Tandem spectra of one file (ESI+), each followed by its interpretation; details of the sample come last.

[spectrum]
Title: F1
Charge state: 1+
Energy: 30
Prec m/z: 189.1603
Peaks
60.0811  0.513 (C3H10N+), 84.0810  0.828 (C5H10N+), 130.0866  1.000 (C6H12NO2+ (loss of C3H9N)), 144.1385  0.040 (C8H18NO+ (loss of CH3NO)), 189.1603  0.847 (precursor)
Result: Ion formula C9H21N2O2+; adduct and structure open. Class: Carboxylic acids and derivatives. (p = 1.00). tR 560 s.

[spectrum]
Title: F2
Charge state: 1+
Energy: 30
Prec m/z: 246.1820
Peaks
84.0810  1.000 (C5H10N+), 100.0760  0.095 (C5H10NO+), 101.1075  0.062 (C5H13N2+), 129.1026  0.234 (C6H13N2O+), 147.1132  0.168 (C6H15N2O2+ (loss of C5H9NO)),
229.1556  0.225 (C11H21N2O3+ (loss of NH3)), 246.1820  0.711 (precursor)
Result: Likely formula C11H23N3O3 ([M+H]+, ion C11H24N3O3+). (p = 0.98). tR 561 s.
Chance of each structure for C11H23N3O3 [M+H]+: Lysylvaline, CC(C)C(NC(=O)C(N)CCCCN)C(=O)O (30%); Valyllysine, CC(C)C(N)C(=O)NC(CCCCN)C(=O)O (5%); not listed (65%)

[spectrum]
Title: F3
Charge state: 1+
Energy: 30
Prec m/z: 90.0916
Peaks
65.0664  0.451, 72.0809  1.000 (C4H10N+ (loss of H2O)), 74.9675  0.474
Result: Likely formula C4H11NO ([M+H]+, ion C4H12NO+). (p = 0.93). tR 562 s.
Chance of each structure for C4H11NO [M+H]+: Dimethylethanolamine, CN(C)CCO (41%); 2-(ethylamino)ethanol, CCNCCO (9%); propan-2-yloxymethanamine, CC(C)OCN (6%); not listed (44%)

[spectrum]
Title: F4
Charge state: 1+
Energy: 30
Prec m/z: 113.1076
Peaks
56.0499  0.058 (C3H6N+ (loss of C3H7N)), 58.0655  0.100 (C3H8N+ (loss of C3H5N)), 70.0653  1.000 (C4H8N+ (loss of C2H5N)), 72.0810  0.044 (C4H10N+ (loss of C2H3N)), 79.0544  0.047,
96.0810  0.713 (C6H10N+ (loss of NH3)), 113.1076  0.478 (precursor)
Result: Ion formula C6H13N2+; adduct and structure open. (p = 1.00). tR 562 s.

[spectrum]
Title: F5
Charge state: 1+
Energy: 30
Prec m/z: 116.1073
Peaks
70.0653  0.043 (C4H8N+ (loss of C2H6O)), 72.0810  1.000 (C4H10N+ (loss of C2H4O)), 74.0964  0.097 (C4H12N+ (loss of C2H2O)), 98.0964  0.114 (C6H12N+ (loss of H2O)), 116.1070  0.090 (precursor)
Result: Ion formula C6H14NO+; adduct and structure open. (p = 1.00). tR 563 s.

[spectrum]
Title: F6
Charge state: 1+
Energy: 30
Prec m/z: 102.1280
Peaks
57.0704  0.005, 58.0654  0.059 (C3H8N+ (loss of C3H8)), 60.0812  0.086 (C3H10N+ (loss of C3H6)), 72.0810  0.028 (C4H10N+ (loss of C2H6)), 74.0966  0.166 (C4H12N+ (loss of C2H4)),
102.1280  1.000 (precursor)
Result: Ion formula C6H16N+; adduct and structure open. Class: Organonitrogen compounds. (p = 1.00). tR 563 s.

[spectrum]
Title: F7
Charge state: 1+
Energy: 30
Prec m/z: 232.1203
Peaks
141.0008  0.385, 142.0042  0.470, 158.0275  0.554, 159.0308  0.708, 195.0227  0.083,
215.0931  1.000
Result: Unassigned. tR 563 s.

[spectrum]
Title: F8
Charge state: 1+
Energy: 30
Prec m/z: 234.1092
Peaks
56.0499  0.071 (C3H6N+), 74.0602  0.836 (C3H8NO+), 84.0447  0.096 (C4H6NO+), 87.0555  0.113 (C3H7N2O+), 133.0611  1.000 (C4H9N2O3+),
199.0720  0.121 (C8H11N2O4+ (loss of H2O + NH3)), 216.0988  0.063 (C8H14N3O4+ (loss of H2O)), 217.0826  0.337 (C8H13N2O5+ (loss of NH3)), 234.1093  0.228 (precursor)
Result: Likely formula C8H15N3O5 ([M+H]+, ion C8H16N3O5+). (p = 1.00). tR 564 s.
Chance of each structure for C8H15N3O5 [M+H]+: Thr-Asn, CC(O)C(N)C(=O)NC(CC(N)=O)C(=O)O (49%); not listed (51%)

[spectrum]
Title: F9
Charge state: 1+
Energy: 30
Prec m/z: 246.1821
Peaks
58.0655  0.060, 72.0807  0.014, 84.0810  0.465 (C5H10N+), 100.0759  0.344 (C5H10NO+), 101.1074  0.021 (C5H13N2+),
117.1024  0.044 (C5H13N2O+), 118.0865  0.023 (C5H12NO2+), 129.1025  0.110 (C6H13N2O+), 147.1134  0.067 (C6H15N2O2+ (loss of C5H9NO)), 200.1855  0.016,
228.1724  0.021, 229.1554  0.101 (C11H21N2O3+ (loss of NH3)), 246.1821  1.000 (precursor)
Result: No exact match. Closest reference: C4:0 N-Acyl Lysine, CCCC(=O)NCCCCC(N)C(=O)O ([M+H]+ 217.1547), shifted by +29.0265 (+CH3N). That gives C11H23N3O3 ([M+H]+). The link is tentative. tR 564 s.

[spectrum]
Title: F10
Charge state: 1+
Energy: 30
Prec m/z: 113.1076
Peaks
56.0498  0.044 (C3H6N+ (loss of C3H7N)), 58.0655  0.130 (C3H8N+ (loss of C3H5N)), 70.0654  1.000 (C4H8N+ (loss of C2H5N)), 72.0809  0.062 (C4H10N+ (loss of C2H3N)), 79.0543  0.051,
96.0810  0.833 (C6H10N+ (loss of NH3)), 113.1076  0.504 (precursor)
Result: Ion formula C6H13N2+; adduct and structure open. (p = 1.00). tR 566 s.

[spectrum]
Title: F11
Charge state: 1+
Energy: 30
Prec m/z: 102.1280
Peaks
58.0655  0.054 (C3H8N+ (loss of C3H8)), 60.0811  0.074 (C3H10N+ (loss of C3H6)), 72.0811  0.026 (C4H10N+ (loss of C2H6)), 74.0602  0.007, 74.0966  0.160 (C4H12N+ (loss of C2H4)),
102.1280  1.000 (precursor)
Result: Ion formula C6H16N+; adduct and structure open. (p = 1.00). tR 566 s.

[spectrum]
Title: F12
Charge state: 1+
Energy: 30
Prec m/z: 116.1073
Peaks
70.0653  0.039, 72.0810  1.000 (C4H10N+ (loss of C2H4O)), 74.0966  0.048 (C4H12N+ (loss of C2H2O)), 98.0968  0.075 (C6H12N+ (loss of H2O)), 116.1071  0.086 (precursor)
Result: Ion formula C6H14NO+; adduct and structure open. (p = 1.00). tR 567 s.

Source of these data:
Organism: Homo sapiens
MS platform: Thermo Q Exactive Plus Orbitrap
Study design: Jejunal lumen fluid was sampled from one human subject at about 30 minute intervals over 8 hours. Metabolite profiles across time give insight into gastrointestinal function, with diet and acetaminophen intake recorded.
Run details: time: time point 16; method: HILIC, positive mode; material: jejunum lumen supernatant; factor: Time point 16
Dataset: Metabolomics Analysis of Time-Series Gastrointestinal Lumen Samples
